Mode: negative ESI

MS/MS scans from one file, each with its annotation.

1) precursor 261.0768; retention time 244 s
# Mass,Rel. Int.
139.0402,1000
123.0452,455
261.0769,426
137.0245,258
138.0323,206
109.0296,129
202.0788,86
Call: Ion formula C14H13O5-; adduct and structure open. Class: Benzene and substituted derivatives. (p = 1.00).
Annotated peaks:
  261.0769 = C14H13O5- (precursor)
  139.0402 = C7H7O3- loss of C7H6O2
  138.0323 = C7H6O3-•
  137.0245 = C7H5O3- loss of C7H8O2
  123.0452 = C7H7O2- loss of C7H6O3
  109.0296 = C6H5O2- loss of C8H8O3

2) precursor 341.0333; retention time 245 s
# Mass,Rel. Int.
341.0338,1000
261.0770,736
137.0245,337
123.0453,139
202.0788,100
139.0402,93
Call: C14H13O8S-; most likely C14H14O8S as [M-H]-. No structure assigned. Class: Benzene and substituted derivatives. (p = 0.99).
Candidates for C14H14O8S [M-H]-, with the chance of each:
  Cc1cc(O)c(O)c(Oc2c(O)cc(C)cc2OS(=O)(=O)O)c1 (in silico) (5%)
  Cc1cc(O)c(O)c(Oc2cc(C)cc(OS(=O)(=O)O)c2O)c1 (in silico) (3%)
  Cc1cc(O)c(O)c(Oc2cc(C)cc(O)c2OS(=O)(=O)O)c1 (in silico) (3%)
  not listed (89%)
Annotated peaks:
  341.0338 = C14H13O8S- (precursor)
  261.0770 = C14H13O5- loss of SO3
  139.0402 = C7H7O3-
  137.0245 = C7H5O3-
  123.0453 = C7H7O2-

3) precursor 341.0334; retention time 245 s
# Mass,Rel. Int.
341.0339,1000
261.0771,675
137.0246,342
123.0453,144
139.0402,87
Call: C14H13O8S-; most likely C14H14O8S as [M-H]-. No structure assigned. (p = 0.99).
Candidates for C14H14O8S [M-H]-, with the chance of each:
  Cc1cc(O)c(O)c(Oc2c(O)cc(C)cc2OS(=O)(=O)O)c1 (in silico) (5%)
  Cc1cc(O)c(O)c(Oc2cc(C)cc(OS(=O)(=O)O)c2O)c1 (in silico) (3%)
  Cc1cc(O)c(O)c(Oc2cc(C)cc(O)c2OS(=O)(=O)O)c1 (in silico) (3%)
  not listed (89%)
Annotated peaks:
  341.0339 = C14H13O8S- (precursor)
  261.0771 = C14H13O5- loss of SO3
  139.0402 = C7H7O3-
  137.0246 = C7H5O3-
  123.0453 = C7H7O2-

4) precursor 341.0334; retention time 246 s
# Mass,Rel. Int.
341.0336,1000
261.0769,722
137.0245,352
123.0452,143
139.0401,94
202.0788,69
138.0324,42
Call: C14H13O8S-; most likely C14H14O8S as [M-H]-. No structure assigned. (p = 0.99).
Candidates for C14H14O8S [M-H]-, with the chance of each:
  Cc1cc(O)c(O)c(Oc2c(O)cc(C)cc2OS(=O)(=O)O)c1 (in silico) (5%)
  Cc1cc(O)c(O)c(Oc2cc(C)cc(OS(=O)(=O)O)c2O)c1 (in silico) (3%)
  Cc1cc(O)c(O)c(Oc2cc(C)cc(O)c2OS(=O)(=O)O)c1 (in silico) (3%)
  not listed (89%)
Annotated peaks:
  341.0336 = C14H13O8S- (precursor)
  261.0769 = C14H13O5- loss of SO3
  139.0401 = C7H7O3-
  137.0245 = C7H5O3-
  123.0452 = C7H7O2-

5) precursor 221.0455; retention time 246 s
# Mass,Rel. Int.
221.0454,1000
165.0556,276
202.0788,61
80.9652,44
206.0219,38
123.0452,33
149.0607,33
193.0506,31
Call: Ion formula C11H9O5-; adduct and structure open. (p = 1.00).
Annotated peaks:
  221.0454 = C11H9O5- (precursor)
  206.0219 = C10H6O5-•
  193.0506 = C10H9O4- loss of CO
  165.0556 = C9H9O3- loss of C2O2
  149.0607 = C9H9O2- loss of C2O3
  123.0452 = C7H7O2- loss of C4H2O3

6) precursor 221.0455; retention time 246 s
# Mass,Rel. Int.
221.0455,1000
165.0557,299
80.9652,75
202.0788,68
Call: Ion formula C11H9O5-; adduct and structure open. (p = 0.99).
Annotated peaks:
  221.0455 = C11H9O5- (precursor)
  165.0557 = C9H9O3- loss of C2O2

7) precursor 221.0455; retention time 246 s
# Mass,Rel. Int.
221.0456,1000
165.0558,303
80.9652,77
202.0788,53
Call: Ion formula C11H9O5-; adduct and structure open. (p = 0.99).
Annotated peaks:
  221.0456 = C11H9O5- (precursor)
  165.0558 = C9H9O3- loss of C2O2

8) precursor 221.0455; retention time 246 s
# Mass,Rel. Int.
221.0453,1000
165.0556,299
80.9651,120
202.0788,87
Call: Ion formula C11H9O5-; adduct and structure open. (p = 0.99).
Annotated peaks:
  221.0453 = C11H9O5- (precursor)
  165.0556 = C9H9O3- loss of C2O2

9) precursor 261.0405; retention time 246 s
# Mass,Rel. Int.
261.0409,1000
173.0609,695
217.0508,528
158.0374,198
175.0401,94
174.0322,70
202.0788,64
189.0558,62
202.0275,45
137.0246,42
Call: Ion formula C13H9O6-; adduct and structure open. (p = 1.00).
Annotated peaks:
  261.0409 = C13H9O6- (precursor)
  217.0508 = C12H9O4- loss of CO2
  189.0558 = C11H9O3- loss of C2O3
  175.0401 = C10H7O3- loss of C3H2O3
  174.0322 = C10H6O3-•
  173.0609 = C11H9O2- loss of C2O4
  158.0374 = C10H6O2-•
  137.0246 = C7H5O3- loss of C6H4O3

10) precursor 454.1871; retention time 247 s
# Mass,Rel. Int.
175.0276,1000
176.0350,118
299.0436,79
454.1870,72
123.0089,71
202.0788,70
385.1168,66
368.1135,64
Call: C25H28NO7-; most likely C25H29NO7 as [M-H]-. No structure assigned. (p = 0.74).
Annotated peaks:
  454.1870 = C25H28NO7- (precursor)
  368.1135 = C20H18NO6- loss of C5H10O
  176.0350 = C9H6NO3-
  175.0276 = C9H5NO3-•

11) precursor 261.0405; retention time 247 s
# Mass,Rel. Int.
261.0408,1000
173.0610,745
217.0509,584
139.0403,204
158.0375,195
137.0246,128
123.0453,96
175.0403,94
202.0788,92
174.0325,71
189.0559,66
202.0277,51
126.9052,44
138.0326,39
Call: Ion formula C13H9O6-; adduct and structure open. (p = 1.00).
Annotated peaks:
  261.0408 = C13H9O6- (precursor)
  217.0509 = C12H9O4- loss of CO2
  189.0559 = C11H9O3- loss of C2O3
  175.0403 = C10H7O3- loss of C3H2O3
  173.0610 = C11H9O2- loss of C2O4
  158.0375 = C10H6O2-•
  137.0246 = C7H5O3- loss of C6H4O3

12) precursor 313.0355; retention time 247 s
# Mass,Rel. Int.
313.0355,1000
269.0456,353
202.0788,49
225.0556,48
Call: C16H9O7-; most likely C16H10O7 as [M-H]-. No structure assigned. (p = 1.00).
Candidates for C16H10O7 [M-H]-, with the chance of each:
  Laccaic acid D, Cc1c(C(=O)O)c(O)cc2c1C(=O)c1c(O)cc(O)cc1C2=O (23%)
  Porphyrilic acid, Cc1cc(O)c2c(oc3cc(O)c4c(c32)COC4=O)c1C(=O)O (8%)
  Endocrocin, Cc1cc2c(c(O)c1C(=O)O)C(=O)c1c(O)cc(O)cc1C2=O (5%)
  not listed (64%)
Annotated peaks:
  313.0355 = C16H9O7- (precursor)
  269.0456 = C15H9O5- loss of CO2
  225.0556 = C14H9O3- loss of C2O4

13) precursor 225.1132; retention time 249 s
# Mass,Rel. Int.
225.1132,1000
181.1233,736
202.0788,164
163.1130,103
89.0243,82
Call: C12H17O4-; most likely C12H18O4 as [M-H]-. No structure assigned. (p = 0.98).
Annotated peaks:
  225.1132 = C12H17O4- (precursor)
  181.1233 = C11H17O2- loss of CO2
  163.1130 = C11H15O- loss of CH2O3
  89.0243 = C3H5O3- loss of C9H12O

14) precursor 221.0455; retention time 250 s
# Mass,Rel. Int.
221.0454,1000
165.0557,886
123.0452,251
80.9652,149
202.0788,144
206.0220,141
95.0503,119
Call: Ion formula C11H9O5-; adduct and structure open. (p = 1.00).
Annotated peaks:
  221.0454 = C11H9O5- (precursor)
  206.0220 = C10H6O5-•
  165.0557 = C9H9O3- loss of C2O2
  123.0452 = C7H7O2- loss of C4H2O3

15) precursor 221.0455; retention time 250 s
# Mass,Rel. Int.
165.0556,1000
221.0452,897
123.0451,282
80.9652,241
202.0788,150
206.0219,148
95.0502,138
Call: Ion formula C11H9O5-; adduct and structure open. (p = 1.00).
Annotated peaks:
  221.0452 = C11H9O5- (precursor)
  206.0219 = C10H6O5-•
  165.0556 = C9H9O3- loss of C2O2
  123.0451 = C7H7O2- loss of C4H2O3

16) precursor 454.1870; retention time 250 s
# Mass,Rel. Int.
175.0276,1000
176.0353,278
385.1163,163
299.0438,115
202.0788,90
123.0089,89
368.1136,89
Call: C25H28NO7-; most likely C25H29NO7 as [M-H]-. No structure assigned. (p = 0.74).
Annotated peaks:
  385.1163 = C20H19NO7-•
  368.1136 = C20H18NO6- loss of C5H10O
  299.0438 = C15H9NO6-•
  176.0353 = C9H6NO3-
  175.0276 = C9H5NO3-•

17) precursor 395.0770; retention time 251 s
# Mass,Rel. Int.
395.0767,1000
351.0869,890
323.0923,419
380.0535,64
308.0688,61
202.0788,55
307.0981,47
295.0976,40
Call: C21H15O8-; most likely C21H16O8 as [M-H]-. No structure assigned. (p = 0.98).
Annotated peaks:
  395.0767 = C21H15O8- (precursor)
  351.0869 = C20H15O6- loss of CO2
  323.0923 = C19H15O5- loss of C2O3
  307.0981 = C19H15O4- loss of C2O4
  295.0976 = C18H15O4- loss of C3O4

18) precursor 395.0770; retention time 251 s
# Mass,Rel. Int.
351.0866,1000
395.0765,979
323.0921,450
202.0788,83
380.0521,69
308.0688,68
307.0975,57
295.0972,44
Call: C21H15O8-; most likely C21H16O8 as [M-H]-. No structure assigned. (p = 0.98).
Annotated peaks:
  395.0765 = C21H15O8- (precursor)
  351.0866 = C20H15O6- loss of CO2
  323.0921 = C19H15O5- loss of C2O3
  307.0975 = C19H15O4- loss of C2O4
  295.0972 = C18H15O4- loss of C3O4

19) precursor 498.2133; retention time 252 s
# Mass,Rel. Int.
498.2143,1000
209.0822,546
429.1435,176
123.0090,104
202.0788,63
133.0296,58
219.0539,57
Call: Formula only (level 4): C27H33NO8, [M-H]-.
Annotated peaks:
  498.2143 = C27H32NO8- (precursor)
  429.1435 = C22H23NO8-•
  219.0539 = C11H9NO4-•
  209.0822 = C11H13O4-
  133.0296 = C8H5O2-

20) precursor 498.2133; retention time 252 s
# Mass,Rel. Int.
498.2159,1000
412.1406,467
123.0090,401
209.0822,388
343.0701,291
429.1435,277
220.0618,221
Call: Tentative composition C27H32NO8-. (p = 0.57).
Annotated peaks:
  498.2159 = C27H32NO8- (precursor)
  429.1435 = C22H23NO8-•
  412.1406 = C22H22NO7- loss of C5H10O
  343.0701 = C17H13NO7-•
  220.0618 = C11H10NO4-
  209.0822 = C11H13O4-

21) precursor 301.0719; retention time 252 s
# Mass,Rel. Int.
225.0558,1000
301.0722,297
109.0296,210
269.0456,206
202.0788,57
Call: C16H13O6-; most likely C16H14O6 as [M-H]-. No structure assigned. (p = 0.90).
Candidates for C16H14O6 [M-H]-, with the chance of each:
  Moniliphenone, COC(=O)c1cccc(O)c1C(=O)c1c(O)cc(C)cc1O (28%)
  COC(=O)Cc1cc(O)cc(O)c1-c1ccc2c(c1)OCO2 (8%)
  Nidulalin B, COC(=O)c1c(O)cccc1C(=O)c1c(O)cc(C)cc1O (7%)
  COC(=O)c1cc(C)cc(O)c1C(=O)c1c(O)cccc1O (6%)
  not listed (51%)
Annotated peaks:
  301.0722 = C16H13O6- (precursor)
  269.0456 = C15H9O5- loss of CH4O
  225.0558 = C14H9O3- loss of C2H4O3
  109.0296 = C6H5O2- loss of C10H8O4

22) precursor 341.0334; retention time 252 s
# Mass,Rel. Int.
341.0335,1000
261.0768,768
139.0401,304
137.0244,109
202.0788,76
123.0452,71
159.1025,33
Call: C14H13O8S-; most likely C14H14O8S as [M-H]-. No structure assigned. (p = 0.99).
Candidates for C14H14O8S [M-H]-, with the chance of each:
  Cc1cc(O)c(O)c(Oc2c(O)cc(C)cc2OS(=O)(=O)O)c1 (in silico) (5%)
  Cc1cc(O)c(O)c(Oc2cc(C)cc(OS(=O)(=O)O)c2O)c1 (in silico) (3%)
  Cc1cc(O)c(O)c(Oc2cc(C)cc(O)c2OS(=O)(=O)O)c1 (in silico) (3%)
  not listed (89%)
Annotated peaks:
  341.0335 = C14H13O8S- (precursor)
  261.0768 = C14H13O5- loss of SO3
  139.0401 = C7H7O3-
  137.0244 = C7H5O3-
  123.0452 = C7H7O2-

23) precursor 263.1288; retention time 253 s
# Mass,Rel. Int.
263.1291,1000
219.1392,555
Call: C15H19O4-; most likely C15H20O4 as [M-H]-. No structure assigned. (p = 1.00).
Annotated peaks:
  263.1291 = C15H19O4- (precursor)
  219.1392 = C14H19O2- loss of CO2

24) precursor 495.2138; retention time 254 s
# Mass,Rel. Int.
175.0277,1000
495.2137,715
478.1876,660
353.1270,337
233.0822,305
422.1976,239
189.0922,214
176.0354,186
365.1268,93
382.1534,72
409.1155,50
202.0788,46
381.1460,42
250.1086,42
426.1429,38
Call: C27H31N2O7-; most likely C27H32N2O7 as [M-H]-. No structure assigned. (p = 0.94).
Annotated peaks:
  495.2137 = C27H31N2O7- (precursor)
  478.1876 = C27H28NO7- loss of NH3
  422.1976 = C25H28NO5- loss of C2H3NO2
  381.1460 = C21H21N2O5- loss of C6H10O2
  353.1270 = C20H19NO5-•
  250.1086 = C13H16NO4-
  233.0822 = C13H13O4-
  189.0922 = C12H13O2-
  176.0354 = C9H6NO3-
  175.0277 = C9H5NO3-•

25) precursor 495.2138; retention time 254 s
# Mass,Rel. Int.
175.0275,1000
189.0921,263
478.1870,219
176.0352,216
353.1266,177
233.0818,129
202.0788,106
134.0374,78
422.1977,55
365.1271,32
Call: C27H31N2O7-; most likely C27H32N2O7 as [M-H]-. No structure assigned. (p = 0.94).
Annotated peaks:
  478.1870 = C27H28NO7- loss of NH3
  422.1977 = C25H28NO5- loss of C2H3NO2
  353.1266 = C20H19NO5-•
  233.0818 = C13H13O4-
  189.0921 = C12H13O2-
  176.0352 = C9H6NO3-
  175.0275 = C9H5NO3-•

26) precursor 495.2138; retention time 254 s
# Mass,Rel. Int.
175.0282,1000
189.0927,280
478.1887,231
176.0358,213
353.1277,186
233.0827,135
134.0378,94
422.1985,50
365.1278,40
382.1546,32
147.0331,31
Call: C27H31N2O7-; most likely C27H32N2O7 as [M-H]-. No structure assigned. (p = 0.93).
Annotated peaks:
  422.1985 = C25H28NO5- loss of C2H3NO2
  353.1277 = C20H19NO5-•
  233.0827 = C13H13O4-
  189.0927 = C12H13O2-
  176.0358 = C9H6NO3-
  175.0282 = C9H5NO3-•

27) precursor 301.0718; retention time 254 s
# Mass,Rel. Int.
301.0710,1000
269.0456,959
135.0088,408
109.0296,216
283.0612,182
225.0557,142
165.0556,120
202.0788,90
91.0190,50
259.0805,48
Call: C16H13O6-; most likely C16H14O6 as [M-H]-. No structure assigned. (p = 0.99).
Candidates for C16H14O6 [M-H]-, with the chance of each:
  COC(=O)c1cc(C)cc(O)c1C(=O)c1c(O)cccc1O (44%)
  not listed (56%)
Annotated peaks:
  301.0710 = C16H13O6- (precursor)
  283.0612 = C16H11O5- loss of H2O
  269.0456 = C15H9O5- loss of CH4O
  225.0557 = C14H9O3- loss of C2H4O3
  165.0556 = C9H9O3- loss of C7H4O3
  109.0296 = C6H5O2- loss of C10H8O4

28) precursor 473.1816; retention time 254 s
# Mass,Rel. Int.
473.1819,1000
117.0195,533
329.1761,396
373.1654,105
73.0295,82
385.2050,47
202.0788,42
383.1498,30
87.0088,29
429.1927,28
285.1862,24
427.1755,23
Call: Ion formula C25H29O9-; adduct and structure open. (p = 0.91).
Annotated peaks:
  473.1819 = C25H29O9- (precursor)
  429.1927 = C24H29O7- loss of CO2
  427.1755 = C24H27O7- loss of CH2O2
  383.1498 = C22H23O6- loss of C3H6O3
  373.1654 = C21H25O6- loss of C4H4O3
  329.1761 = C20H25O4- loss of C5H4O5
  285.1862 = C19H25O2- loss of C6H4O7
  117.0195 = C4H5O4-
  87.0088 = C3H3O3-
  73.0295 = C3H5O2-

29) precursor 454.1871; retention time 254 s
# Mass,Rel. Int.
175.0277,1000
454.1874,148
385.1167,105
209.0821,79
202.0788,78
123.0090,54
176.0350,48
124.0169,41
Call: Tentative composition C25H28NO7-. (p = 0.80).
Annotated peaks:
  454.1874 = C25H28NO7- (precursor)
  385.1167 = C20H19NO7-•
  209.0821 = C11H13O4-
  176.0350 = C9H6NO3-
  175.0277 = C9H5NO3-•
